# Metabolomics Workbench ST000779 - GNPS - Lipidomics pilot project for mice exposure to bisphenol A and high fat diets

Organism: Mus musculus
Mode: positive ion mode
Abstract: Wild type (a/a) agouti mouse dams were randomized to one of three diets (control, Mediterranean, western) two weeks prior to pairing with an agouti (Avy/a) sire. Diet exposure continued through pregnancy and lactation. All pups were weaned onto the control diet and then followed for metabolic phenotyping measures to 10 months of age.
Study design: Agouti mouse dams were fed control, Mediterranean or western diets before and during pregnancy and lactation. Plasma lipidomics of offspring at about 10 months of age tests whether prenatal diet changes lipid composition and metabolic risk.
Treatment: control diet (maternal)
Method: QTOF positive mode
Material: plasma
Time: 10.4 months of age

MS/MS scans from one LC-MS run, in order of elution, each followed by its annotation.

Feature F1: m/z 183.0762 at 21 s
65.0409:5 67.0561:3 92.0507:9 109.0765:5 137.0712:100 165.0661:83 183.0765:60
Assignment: Composition C8H11N2O3+; not identified further.
Peaks:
- 183.0765 C8H11N2O3+ precursor
- 165.0661 C8H9N2O2+
- 137.0712 C7H9N2O+
- 109.0765 C6H9N2+
- 92.0507 C6H6N+

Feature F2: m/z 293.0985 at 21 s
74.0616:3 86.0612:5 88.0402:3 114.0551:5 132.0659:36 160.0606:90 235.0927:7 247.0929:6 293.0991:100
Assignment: Neutral formula C10H16N2O8 ([M+H]+); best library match EDTA, SMILES C(CN(CC(=O)O)CC(=O)O)N(CC(=O)O)CC(=O)O. Isomers are not excluded.
Peaks:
- 293.0991 C10H17N2O8+ precursor
- 247.0929 C9H15N2O6+
- 160.0606 C6H10NO4+ from *CCN(CC(=O)O)CC(=O)O
- 132.0659 C5H10NO3+
- 114.0551 C5H8NO2+
- 88.0402 C3H6NO2+
- 86.0612 C4H8NO+

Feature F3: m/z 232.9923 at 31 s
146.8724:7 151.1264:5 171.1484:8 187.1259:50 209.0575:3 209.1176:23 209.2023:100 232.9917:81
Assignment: No confident match or formula.

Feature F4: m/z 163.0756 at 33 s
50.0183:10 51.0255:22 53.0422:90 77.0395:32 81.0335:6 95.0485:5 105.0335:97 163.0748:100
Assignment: Composition C10H11O2+; not identified further. Possibly formed in the source.
Peaks:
- 163.0748 C10H11O2+ precursor
- 105.0335 C7H5O+
- 95.0485 C6H7O+
- 81.0335 C5H5O+
- 77.0395 C6H5+

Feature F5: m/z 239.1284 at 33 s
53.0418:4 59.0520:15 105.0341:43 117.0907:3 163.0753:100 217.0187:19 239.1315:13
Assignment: C13H19O4+; most likely C13H18O4 as [M+H]+. No structure assigned.
Candidates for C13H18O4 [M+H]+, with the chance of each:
- 1-(2-hydroxypropoxy)propan-2-yl benzoate, CC(O)COCC(C)OC(=O)c1ccccc1, p=0.18
- 1-(1-hydroxypropan-2-yloxy)propan-2-yl benzoate, CC(CO)OCC(C)OC(=O)c1ccccc1, p=0.05
- 2-(2-hydroxypropoxy)propyl benzoate, CC(O)COC(C)COC(=O)c1ccccc1, p=0.03
- 3-(3-hydroxypropoxy)propyl benzoate, O=C(OCCCOCCCO)c1ccccc1, p=0.03
- other, p=0.71
Peaks:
- 239.1315 C13H19O4+ precursor
- 163.0753 C10H11O2+
- 105.0341 C7H5O+

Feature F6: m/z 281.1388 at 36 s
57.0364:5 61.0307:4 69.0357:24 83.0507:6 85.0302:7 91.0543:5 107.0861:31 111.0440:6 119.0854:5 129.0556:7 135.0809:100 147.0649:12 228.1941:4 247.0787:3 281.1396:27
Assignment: Composition C15H21O5+; not identified further.
Candidates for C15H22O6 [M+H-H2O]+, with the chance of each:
- Cc1ccc(C2OC(CO)C(O)C(C(O)CO)O2)cc1C, p=0.27
- Cc1ccc(C2OCC(O)C(C(O)C(O)CO)O2)cc1C, p=0.09
- Cc1ccc(C2OCC(O)C(C(O)C(O)CO)O2)c(C)c1, p=0.07
- other, p=0.57
Peaks:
- 281.1396 C15H21O5+ precursor
- 147.0649 C6H11O4+
- 135.0809 C9H11O+
- 129.0556 C6H9O3+
- 119.0854 C9H11+
- 111.0440 C6H7O2+
- 107.0861 C8H11+
- 91.0543 C7H7+

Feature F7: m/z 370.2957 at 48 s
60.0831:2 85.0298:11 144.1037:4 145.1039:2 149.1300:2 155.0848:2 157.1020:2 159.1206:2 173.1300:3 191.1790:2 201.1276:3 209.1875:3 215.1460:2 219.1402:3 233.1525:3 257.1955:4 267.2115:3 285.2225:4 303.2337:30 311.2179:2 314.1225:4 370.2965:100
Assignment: Composition C21H40NO4+; not identified further.
Peaks:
- 370.2965 C21H40NO4+ precursor
- 303.2337 C20H31O2+
- 285.2225 C20H29O+
- 267.2115 C20H27+
- 201.1276 C14H17O+
- 191.1790 C14H23+
- 157.1020 C12H13+

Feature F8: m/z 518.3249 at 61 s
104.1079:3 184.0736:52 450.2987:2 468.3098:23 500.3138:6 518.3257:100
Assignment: Lipid: LPC 18:3 (C26H48NO7P, [M+H]+). The chain is known only by its carbons and double bonds.
Peaks:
- 518.3257 C26H49NO7P+ precursor
- 500.3138 C26H47NO6P+
- 468.3098 C22H47NO7P+
- 450.2987 C22H45NO6P+
- 184.0736 C5H15NO4P+
- 104.1079 C5H14NO+

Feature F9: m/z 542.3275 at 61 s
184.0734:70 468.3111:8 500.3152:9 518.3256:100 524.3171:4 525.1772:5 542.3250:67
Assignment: [M+H]+ of LPC 20:5, C28H48NO7P (rule-based lipid annotation). Double-bond position and branching are not determined.
Peaks:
- 542.3250 C28H49NO7P+ precursor
- 500.3152 C26H47NO6P+
- 184.0734 C5H15NO4P+

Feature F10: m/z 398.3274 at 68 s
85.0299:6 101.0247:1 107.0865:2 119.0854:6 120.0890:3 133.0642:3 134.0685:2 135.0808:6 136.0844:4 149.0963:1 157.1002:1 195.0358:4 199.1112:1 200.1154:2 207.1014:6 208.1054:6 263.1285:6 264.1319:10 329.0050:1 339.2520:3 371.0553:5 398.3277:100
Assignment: [M+H]+ of CAR 16:1, C23H43NO4 (rule-based lipid annotation).
Peaks:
- 398.3277 C23H44NO4+ precursor
- 207.1014 C12H15O3+
- 149.0963 C10H13O+
- 135.0808 C9H11O+
- 119.0854 C9H11+
- 107.0865 C8H11+
- 101.0247 C4H5O3+

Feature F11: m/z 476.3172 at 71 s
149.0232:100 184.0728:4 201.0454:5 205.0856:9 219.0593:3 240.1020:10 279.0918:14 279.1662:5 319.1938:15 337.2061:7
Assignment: Composition C24H47NO6P+; not identified further. Possibly formed in the source.
Peaks:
- 205.0856 C12H13O3+
- 149.0232 C8H5O3+

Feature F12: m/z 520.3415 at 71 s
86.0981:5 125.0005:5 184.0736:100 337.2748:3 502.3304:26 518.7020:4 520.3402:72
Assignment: Composition C26H51NO7P+; not identified further.
Peaks:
- 520.3402 C26H51NO7P+ precursor
- 502.3304 C26H49NO6P+
- 184.0736 C5H15NO4P+
- 125.0005 C2H6O4P+

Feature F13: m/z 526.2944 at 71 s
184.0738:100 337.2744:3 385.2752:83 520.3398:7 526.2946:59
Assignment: Composition C27H45NO7P+; not identified further.
Peaks:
- 526.2946 C27H45NO7P+ precursor
- 385.2752 C25H37O3+
- 184.0738 C5H15NO4P+

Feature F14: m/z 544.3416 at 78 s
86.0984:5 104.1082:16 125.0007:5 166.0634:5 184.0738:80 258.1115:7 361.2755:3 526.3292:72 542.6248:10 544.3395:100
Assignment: Lipid: LPC 20:4 (C28H50NO7P, [M+H]+).
Peaks:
- 544.3395 C28H51NO7P+ precursor
- 526.3292 C28H49NO6P+
- 361.2755 C23H37O3+
- 258.1115 C8H21NO6P+
- 184.0738 C5H15NO4P+
- 166.0634 C5H13NO3P+
- 125.0007 C2H6O4P+
- 104.1082 C5H14NO+

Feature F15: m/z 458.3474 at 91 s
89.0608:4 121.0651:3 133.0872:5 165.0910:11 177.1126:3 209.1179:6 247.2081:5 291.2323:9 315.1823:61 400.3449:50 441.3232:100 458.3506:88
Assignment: Composition C25H48NO6+; not identified further.
Peaks:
- 458.3506 C25H48NO6+ precursor
- 441.3232 C25H45O6+
- 400.3449 C23H46NO4+
- 315.1823 C16H27O6+
- 209.1179 C12H17O3+
- 165.0910 C10H13O2+

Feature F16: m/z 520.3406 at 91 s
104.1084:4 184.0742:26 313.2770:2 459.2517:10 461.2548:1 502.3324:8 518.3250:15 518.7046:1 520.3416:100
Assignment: Composition C26H51NO7P+; not identified further.
Peaks:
- 520.3416 C26H51NO7P+ precursor
- 502.3324 C26H49NO6P+
- 184.0742 C5H15NO4P+

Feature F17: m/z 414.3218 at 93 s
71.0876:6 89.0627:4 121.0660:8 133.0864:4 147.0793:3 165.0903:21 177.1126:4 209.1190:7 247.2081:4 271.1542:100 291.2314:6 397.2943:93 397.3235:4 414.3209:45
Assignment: C23H44NO5+; most likely C23H40O5 as [M+NH4]+. No structure assigned.
Candidates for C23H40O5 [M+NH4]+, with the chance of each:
- CCCCCCC(C)(C)c1ccc(OCCOCCOCCOCCO)cc1, p=0.30
- other, p=0.70
Peaks:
- 414.3209 C23H44NO5+ precursor
- 397.2943 C23H41O5+
- 271.1542 C14H23O5+
- 209.1190 C12H17O3+
- 121.0660 C8H9O+

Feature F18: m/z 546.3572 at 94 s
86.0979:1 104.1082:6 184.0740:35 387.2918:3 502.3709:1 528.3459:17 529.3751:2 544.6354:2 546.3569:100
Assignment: [M+H]+ of LPC 20:3, C28H52NO7P (rule-based lipid annotation).
Peaks:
- 546.3569 C28H53NO7P+ precursor
- 528.3459 C28H51NO6P+
- 387.2918 C25H39O3+
- 184.0740 C5H15NO4P+
- 104.1082 C5H14NO+

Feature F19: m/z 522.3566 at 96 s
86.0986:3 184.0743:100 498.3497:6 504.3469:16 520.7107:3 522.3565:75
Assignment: Composition C26H53NO7P+; not identified further.
Peaks:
- 522.3565 C26H53NO7P+ precursor
- 504.3469 C26H51NO6P+
- 184.0743 C5H15NO4P+

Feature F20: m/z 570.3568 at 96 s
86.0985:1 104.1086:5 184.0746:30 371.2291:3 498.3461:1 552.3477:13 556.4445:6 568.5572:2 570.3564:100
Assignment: LPC 22:5, C30H52NO7P, [M+H]+; lysophosphatidylcholine by its class-specific fragments.
Peaks:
- 570.3564 C30H53NO7P+ precursor
- 552.3477 C30H51NO6P+
- 184.0746 C5H15NO4P+
